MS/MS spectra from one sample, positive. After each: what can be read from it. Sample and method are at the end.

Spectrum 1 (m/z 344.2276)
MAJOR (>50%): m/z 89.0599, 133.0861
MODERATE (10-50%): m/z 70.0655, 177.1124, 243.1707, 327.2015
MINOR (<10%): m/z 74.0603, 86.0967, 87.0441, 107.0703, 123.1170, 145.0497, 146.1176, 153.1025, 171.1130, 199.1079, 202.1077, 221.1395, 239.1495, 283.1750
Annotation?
Composition C14H34NO8+; not identified further. Estimated probability 1.00. Retention time: 8.0 min.
Fragment ions: 89.0599: C4H9O2+ | 133.0861: C6H13O3+ | 177.1124: C8H17O4+ loss of C6H17NO4 | 283.1750: C12H27O7+ loss of C2H7NO | 327.2015: C14H31O8+ loss of NH3

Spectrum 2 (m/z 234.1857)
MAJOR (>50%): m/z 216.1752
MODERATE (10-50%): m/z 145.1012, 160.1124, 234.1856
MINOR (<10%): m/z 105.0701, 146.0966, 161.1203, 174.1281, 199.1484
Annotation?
Likely formula C15H23NO ([M+H]+, ion C15H24NO+). Estimated probability 0.98. Retention time: 8.1 min.
Possible structures for C15H23NO [M+H]+ (probability): Cananodine, Cc1ccc2c(n1)CC(C(C)(C)O)CCC2C (0.10) | not listed (0.90)
Fragment ions: 145.1012: C11H13+ loss of C4H11NO | 160.1124: C11H14N+ loss of C4H10O | 174.1281: C12H16N+ loss of C3H8O | 216.1752: C15H22N+ loss of H2O | 234.1856: C15H24NO+ precursor

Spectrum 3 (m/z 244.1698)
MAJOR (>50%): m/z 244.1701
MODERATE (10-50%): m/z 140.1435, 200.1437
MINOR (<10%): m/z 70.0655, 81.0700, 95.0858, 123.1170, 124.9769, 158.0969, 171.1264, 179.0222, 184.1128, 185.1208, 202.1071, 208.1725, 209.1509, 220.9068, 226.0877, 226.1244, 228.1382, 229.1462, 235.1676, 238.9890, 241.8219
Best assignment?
Composition C16H22NO+; not identified further. Estimated probability 0.94. Retention time: 8.4 min.
Fragment ions: 81.0700: C6H9+ loss of C10H13NO | 95.0858: C7H11+ loss of C9H11NO | 123.1170: C9H15+ loss of C7H7NO | 140.1435: C9H18N+ loss of C7H4O | 158.0969: C11H12N+ loss of C5H10O | 184.1128: C13H14N+ loss of C3H8O | 185.1208: C13H15N+• | 200.1437: C14H18N+ loss of C2H4O | 228.1382: C15H18NO+ loss of CH4 | 229.1462: C15H19NO+• | 244.1701: C16H22NO+ precursor

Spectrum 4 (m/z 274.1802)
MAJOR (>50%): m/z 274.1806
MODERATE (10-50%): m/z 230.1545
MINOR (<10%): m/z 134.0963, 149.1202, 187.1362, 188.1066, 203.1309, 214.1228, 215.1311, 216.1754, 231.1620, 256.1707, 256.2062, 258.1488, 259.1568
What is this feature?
Composition C17H24NO2+; not identified further. Estimated probability 0.98. Retention time: 8.6 min.
Fragment ions: 134.0963: C9H12N+ loss of C8H12O2 | 149.1202: C10H15N+• | 188.1066: C12H14NO+ loss of C5H10O | 203.1309: C13H17NO+• | 214.1228: C14H16NO+ loss of C3H8O | 215.1311: C14H17NO+• | 216.1754: C15H22N+ loss of C2H2O2 | 230.1545: C15H20NO+ loss of C2H4O | 231.1620: C15H21NO+• | 256.1707: C17H22NO+ loss of H2O | 258.1488: C16H20NO2+ loss of CH4 | 259.1568: C16H21NO2+• | 274.1806: C17H24NO2+ precursor

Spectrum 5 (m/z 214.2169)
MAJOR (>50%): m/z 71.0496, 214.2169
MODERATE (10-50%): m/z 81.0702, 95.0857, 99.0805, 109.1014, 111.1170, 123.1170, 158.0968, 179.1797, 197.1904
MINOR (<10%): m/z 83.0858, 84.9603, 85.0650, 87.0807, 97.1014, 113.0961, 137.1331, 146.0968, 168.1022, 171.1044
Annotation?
Composition C13H28NO+; not identified further. Estimated probability 0.99. Retention time: 8.6 min.
Fragment ions: 71.0496: C4H7O+ loss of C9H21N | 81.0702: C6H9+ loss of C7H19NO | 83.0858: C6H11+ loss of C7H17NO | 87.0807: C5H11O+ loss of C8H17N | 95.0857: C7H11+ loss of C6H17NO | 97.1014: C7H13+ loss of C6H15NO | 99.0805: C6H11O+ loss of C7H17N | 109.1014: C8H13+ loss of C5H15NO | 111.1170: C8H15+ loss of C5H13NO | 113.0961: C7H13O+ loss of C6H15N | 137.1331: C10H17+ loss of C3H11NO | 179.1797: C13H23+ loss of H2O + NH3 | 197.1904: C13H25O+ loss of NH3 | 214.2169: C13H28NO+ precursor

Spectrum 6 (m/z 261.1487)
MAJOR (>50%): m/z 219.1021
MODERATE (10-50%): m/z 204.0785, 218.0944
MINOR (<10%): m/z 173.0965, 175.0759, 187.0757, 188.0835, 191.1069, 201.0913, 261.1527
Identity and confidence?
Composition C16H21O3+; not identified further. Estimated probability 1.00. Retention time: 8.8 min.
Fragment ions: 204.0785: C12H12O3+• | 218.0944: C13H14O3+• | 219.1021: C13H15O3+ loss of C3H6

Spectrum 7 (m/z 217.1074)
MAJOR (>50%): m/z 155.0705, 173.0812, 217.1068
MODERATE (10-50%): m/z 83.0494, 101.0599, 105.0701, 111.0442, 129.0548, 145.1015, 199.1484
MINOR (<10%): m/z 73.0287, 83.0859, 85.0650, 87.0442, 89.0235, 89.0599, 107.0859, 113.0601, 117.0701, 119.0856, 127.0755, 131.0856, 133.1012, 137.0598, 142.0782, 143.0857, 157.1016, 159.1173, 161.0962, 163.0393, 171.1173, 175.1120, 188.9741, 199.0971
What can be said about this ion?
Composition C10H17O5+; not identified further. Estimated probability 0.99. Retention time: 9.0 min.
Fragment ions: 83.0494: C5H7O+ loss of C5H10O4 | 83.0859: C6H11+ loss of C4H6O5 | 89.0599: C4H9O2+ loss of C6H8O3 | 101.0599: C5H9O2+ loss of C5H8O3 | 105.0701: C8H9+ loss of C2H8O5 | 107.0859: C8H11+ loss of C2H6O5 | 111.0442: C6H7O2+ loss of C4H10O3 | 113.0601: C6H9O2+ loss of C4H8O3 | 119.0856: C9H11+ loss of CH6O5 | 127.0755: C7H11O2+ loss of C3H6O3 | 129.0548: C6H9O3+ loss of C4H8O2 | 155.0705: C8H11O3+ loss of C2H6O2 | 173.0812: C8H13O4+ loss of C2H4O | 199.0971: C10H15O4+ loss of H2O | 217.1068: C10H17O5+ precursor

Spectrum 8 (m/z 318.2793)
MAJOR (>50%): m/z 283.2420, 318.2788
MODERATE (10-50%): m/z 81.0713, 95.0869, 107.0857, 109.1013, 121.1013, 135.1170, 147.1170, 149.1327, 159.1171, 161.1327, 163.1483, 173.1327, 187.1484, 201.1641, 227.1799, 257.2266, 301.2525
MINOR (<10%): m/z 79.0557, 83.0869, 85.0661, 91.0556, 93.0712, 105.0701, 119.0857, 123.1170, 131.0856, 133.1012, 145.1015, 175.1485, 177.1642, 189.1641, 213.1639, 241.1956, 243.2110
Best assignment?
Composition C21H36NO+; not identified further. Class: Steroids and steroid derivatives. Estimated probability 1.00. Retention time: 9.0 min.
Fragment ions: 105.0701: C8H9+ | 107.0857: C8H11+ | 109.1013: C8H13+ | 119.0857: C9H11+ loss of C12H25NO | 121.1013: C9H13+ loss of C12H23NO | 123.1170: C9H15+ loss of C12H21NO | 131.0856: C10H11+ loss of C11H25NO | 133.1012: C10H13+ loss of C11H23NO | 135.1170: C10H15+ loss of C11H21NO | 145.1015: C11H13+ loss of C10H23NO | 147.1170: C11H15+ loss of C10H21NO | 149.1327: C11H17+ loss of C10H19NO | 159.1171: C12H15+ loss of C9H21NO | 161.1327: C12H17+ loss of C9H19NO | 163.1483: C12H19+ loss of C9H17NO | 173.1327: C13H17+ loss of C8H19NO | 175.1485: C13H19+ loss of C8H17NO | 187.1484: C14H19+ loss of C7H17NO | 189.1641: C14H21+ loss of C7H15NO | 201.1641: C15H21+ loss of C6H15NO | 257.2266: C19H29+ loss of C2H7NO | 283.2420: C21H31+ loss of H2O + NH3 | 301.2525: C21H33O+ loss of NH3 | 318.2788: C21H36NO+ precursor

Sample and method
Sample origin: Solanum lycopersicum
Mass spectrometer: Q Exactive
Preparation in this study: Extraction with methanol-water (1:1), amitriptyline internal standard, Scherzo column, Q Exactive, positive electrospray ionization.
Sample: extract: moist swab (50% ethanol); material: Surface; method: Scherzo column, positive ESI, Q Exactive
Project: Tomato Endophyte Positive Mode
MassIVE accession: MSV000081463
